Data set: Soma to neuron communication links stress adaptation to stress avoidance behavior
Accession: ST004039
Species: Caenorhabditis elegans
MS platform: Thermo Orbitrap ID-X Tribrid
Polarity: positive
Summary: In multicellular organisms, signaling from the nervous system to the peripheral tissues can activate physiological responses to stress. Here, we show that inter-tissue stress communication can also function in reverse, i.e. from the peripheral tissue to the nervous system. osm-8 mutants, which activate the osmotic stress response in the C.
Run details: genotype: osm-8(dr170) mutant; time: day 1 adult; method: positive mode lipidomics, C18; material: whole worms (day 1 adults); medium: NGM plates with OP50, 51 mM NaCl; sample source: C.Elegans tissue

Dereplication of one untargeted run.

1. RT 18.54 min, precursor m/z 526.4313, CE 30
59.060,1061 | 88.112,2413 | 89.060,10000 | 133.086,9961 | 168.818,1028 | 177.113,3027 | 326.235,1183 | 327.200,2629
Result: Composition C27H60NO8+; not identified further. Estimated probability 0.99.

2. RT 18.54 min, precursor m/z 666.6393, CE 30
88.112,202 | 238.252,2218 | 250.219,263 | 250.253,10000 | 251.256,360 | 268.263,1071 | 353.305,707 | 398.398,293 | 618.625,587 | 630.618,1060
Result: Composition C42H84NO4+; not identified further. Estimated probability 1.00.
Peak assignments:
- 238.252 C16H32N+
- 250.253 C17H32N+
- 268.263 C17H34NO+
- 353.305 C22H41O3+
- 630.618 C42H80NO2+ (2 H2O lost)

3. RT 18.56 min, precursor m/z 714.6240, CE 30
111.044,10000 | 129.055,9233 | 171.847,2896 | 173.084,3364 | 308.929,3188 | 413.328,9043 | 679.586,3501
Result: Composition C42H84NO7+; not identified further. Estimated probability 0.97.
Peak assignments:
- 111.044 C6H7O2+
- 129.055 C6H9O3+
- 173.084 C11H11NO+•
- 679.586 C42H79O6+ (H2O + NH3 lost)

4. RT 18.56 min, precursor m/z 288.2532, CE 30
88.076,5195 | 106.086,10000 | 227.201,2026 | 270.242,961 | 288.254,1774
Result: Lauryl diethanolamide, CCCCCCCCCCCC(=O)N(CCO)CCO or a close isomer (C16H33NO3, [M+H]+). Estimated probability 0.99.
Peak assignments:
- 88.076 C4H10NO+
- 106.086 C4H12NO2+
- 270.242 C16H32NO2+ (H2O lost)
- 288.254 precursor
Chance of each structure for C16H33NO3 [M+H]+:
- 0.16 Lauryl diethanolamide, CCCCCCCCCCCC(=O)N(CCO)CCO
- 0.84 other

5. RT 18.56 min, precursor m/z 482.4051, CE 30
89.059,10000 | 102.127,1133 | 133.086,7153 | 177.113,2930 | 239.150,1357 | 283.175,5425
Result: C25H56NO7+; most likely C25H52O7 as [M+NH4]+. No structure assigned. Estimated probability 0.93.
Peak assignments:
- 283.175 C12H27O7+
Chance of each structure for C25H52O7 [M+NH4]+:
- 0.28 CCCCCCCCCCCCCOCCOCCOCCOCCOCCOCCO
- 0.06 CCCCCCCCCCCC(C)OCCOCCOCCOCCOCCOCCO (in silico)
- 0.66 other

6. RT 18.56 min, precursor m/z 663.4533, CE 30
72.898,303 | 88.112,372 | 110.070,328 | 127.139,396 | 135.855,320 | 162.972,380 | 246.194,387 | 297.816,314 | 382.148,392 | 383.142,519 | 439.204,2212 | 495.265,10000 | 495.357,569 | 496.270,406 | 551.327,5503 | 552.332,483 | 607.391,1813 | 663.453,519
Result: C42H63O4P, seen as [M+H]+. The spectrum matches Tris(2,4-di-tert-butylphenyl)phosphate, CC(C)(C)c1ccc(OP(=O)(Oc2ccc(C(C)(C)C)cc2C(C)(C)C)Oc2ccc(C(C)(C)C)cc2C(C)(C)C)c(C(C)(C)C)c1 (MSI level 2).
Peak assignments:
- 495.265 C30H40O4P+
- 551.327 C34H48O4P+
- 607.391 C38H56O4P+ (C4H8 lost)
- 663.453 precursor

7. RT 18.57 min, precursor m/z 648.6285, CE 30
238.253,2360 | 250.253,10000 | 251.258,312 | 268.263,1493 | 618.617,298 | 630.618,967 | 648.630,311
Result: C42H82NO3+; most likely C42H81NO3 as [M+H]+. No structure assigned. Estimated probability 0.99.
Peak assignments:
- 238.253 C16H32N+
- 250.253 C17H32N+
- 268.263 C17H34NO+
- 630.618 C42H80NO2+ (H2O lost)
- 648.630 precursor

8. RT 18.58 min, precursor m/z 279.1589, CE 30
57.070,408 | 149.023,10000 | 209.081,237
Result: C16H23O4+; most likely C16H22O4 as [M+H]+. No structure assigned. Estimated probability 0.94.
Peak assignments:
- 57.070 C4H9+
- 149.023 C8H5O3+

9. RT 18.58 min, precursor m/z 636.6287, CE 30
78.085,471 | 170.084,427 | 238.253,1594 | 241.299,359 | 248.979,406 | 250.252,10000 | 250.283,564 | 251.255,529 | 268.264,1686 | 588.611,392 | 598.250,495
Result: C41H82NO3+; most likely C41H81NO3 as [M+H]+. No structure assigned. Likely class: Sphingolipids. Estimated probability 0.97.
Peak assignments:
- 238.253 C16H32N+
- 250.252 C17H32N+
- 268.264 C17H34NO+

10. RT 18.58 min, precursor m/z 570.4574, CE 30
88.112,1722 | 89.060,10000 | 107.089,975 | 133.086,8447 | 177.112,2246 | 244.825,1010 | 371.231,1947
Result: C29H64NO9+; most likely C29H60O9 as [M+NH4]+. No structure assigned. Likely class: Organooxygen compounds. Estimated probability 0.94.
Peak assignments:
- 89.060 C4H9O2+
- 133.086 C6H13O3+
- 177.112 C8H17O4+
Chance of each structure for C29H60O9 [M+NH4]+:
- 0.26 CCCCCCCCCCCC(C)OCCOCCOCCOCCOCCOCCOCCOCCO
- 0.14 CCCCCCCCCCCCCOCCOCCOCCOCCOCCOCCOCCOCCO
- 0.04 CCCCCCCCCCC(CC)OCCOCCOCCOCCOCCOCCOCCOCCO (in silico)
- 0.03 CCCCCCC(CCCCCC)OCCOCCOCCOCCOCCOCCOCCOCCO (in silico)
- 0.53 other

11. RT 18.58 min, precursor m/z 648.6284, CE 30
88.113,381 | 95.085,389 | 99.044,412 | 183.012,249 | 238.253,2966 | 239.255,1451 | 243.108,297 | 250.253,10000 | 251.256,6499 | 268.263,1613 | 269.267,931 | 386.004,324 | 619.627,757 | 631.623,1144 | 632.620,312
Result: C42H82NO3+; most likely C42H81NO3 as [M+H]+. No structure assigned. Estimated probability 0.99.
Peak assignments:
- 99.044 C5H7O2+
- 238.253 C16H32N+
- 250.253 C17H32N+
- 268.263 C17H34NO+

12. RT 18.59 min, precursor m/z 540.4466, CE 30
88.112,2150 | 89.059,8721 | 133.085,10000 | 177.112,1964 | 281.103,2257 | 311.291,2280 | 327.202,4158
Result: Composition C28H62NO8+; not identified further. Estimated probability 0.98.
Peak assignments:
- 327.202 C14H31O8+

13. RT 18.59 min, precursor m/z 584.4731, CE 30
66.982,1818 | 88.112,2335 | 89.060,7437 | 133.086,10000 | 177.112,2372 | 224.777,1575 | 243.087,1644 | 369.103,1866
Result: Composition C30H66NO9+; not identified further. Estimated probability 0.97.
Peak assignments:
- 89.060 C4H9O2+
- 133.086 C6H13O3+
- 177.112 C8H17O4+

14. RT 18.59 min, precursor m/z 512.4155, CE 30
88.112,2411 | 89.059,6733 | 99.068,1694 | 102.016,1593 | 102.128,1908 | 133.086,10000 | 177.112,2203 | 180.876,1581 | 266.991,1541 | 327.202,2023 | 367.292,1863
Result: Composition C26H58NO8+; not identified further. Estimated probability 0.99.
Peak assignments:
- 89.059 C4H9O2+
- 133.086 C6H13O3+
- 177.112 C8H17O4+

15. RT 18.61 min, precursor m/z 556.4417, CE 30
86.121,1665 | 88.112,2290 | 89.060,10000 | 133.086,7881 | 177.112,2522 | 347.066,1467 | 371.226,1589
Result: Composition C28H62NO9+; not identified further. Estimated probability 1.00.
Peak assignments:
- 89.060 C4H9O2+
- 133.086 C6H13O3+
- 177.112 C8H17O4+
- 371.226 C16H35O9+

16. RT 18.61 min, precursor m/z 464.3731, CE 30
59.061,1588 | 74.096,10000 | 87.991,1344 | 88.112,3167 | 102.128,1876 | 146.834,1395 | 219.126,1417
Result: Composition C28H50NO4+; not identified further. Estimated probability 0.98.
Peak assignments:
- 74.096 C4H12N+
- 88.112 C5H14N+
- 102.128 C6H16N+

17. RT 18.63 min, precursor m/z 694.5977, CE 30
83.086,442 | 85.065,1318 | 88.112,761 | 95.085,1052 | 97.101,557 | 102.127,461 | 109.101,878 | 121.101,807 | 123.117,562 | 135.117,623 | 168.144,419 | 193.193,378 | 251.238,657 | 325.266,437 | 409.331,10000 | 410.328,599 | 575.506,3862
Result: Composition C42H80NO6+; not identified further. Likely class: Glycerolipids. Estimated probability 0.98.
Peak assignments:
- 83.086 C6H11+
- 85.065 C5H9O+
- 95.085 C7H11+
- 97.101 C7H13+
- 109.101 C8H13+
- 121.101 C9H13+
- 123.117 C9H15+
- 135.117 C10H15+
- 409.331 C25H45O4+
- 575.506 C40H65NO+•

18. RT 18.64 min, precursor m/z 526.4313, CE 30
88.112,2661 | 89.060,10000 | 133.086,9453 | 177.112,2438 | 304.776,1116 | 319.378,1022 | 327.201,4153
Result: Composition C27H60NO8+; not identified further. Likely class: Organooxygen compounds. Estimated probability 0.99.
Peak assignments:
- 327.201 C14H31O8+
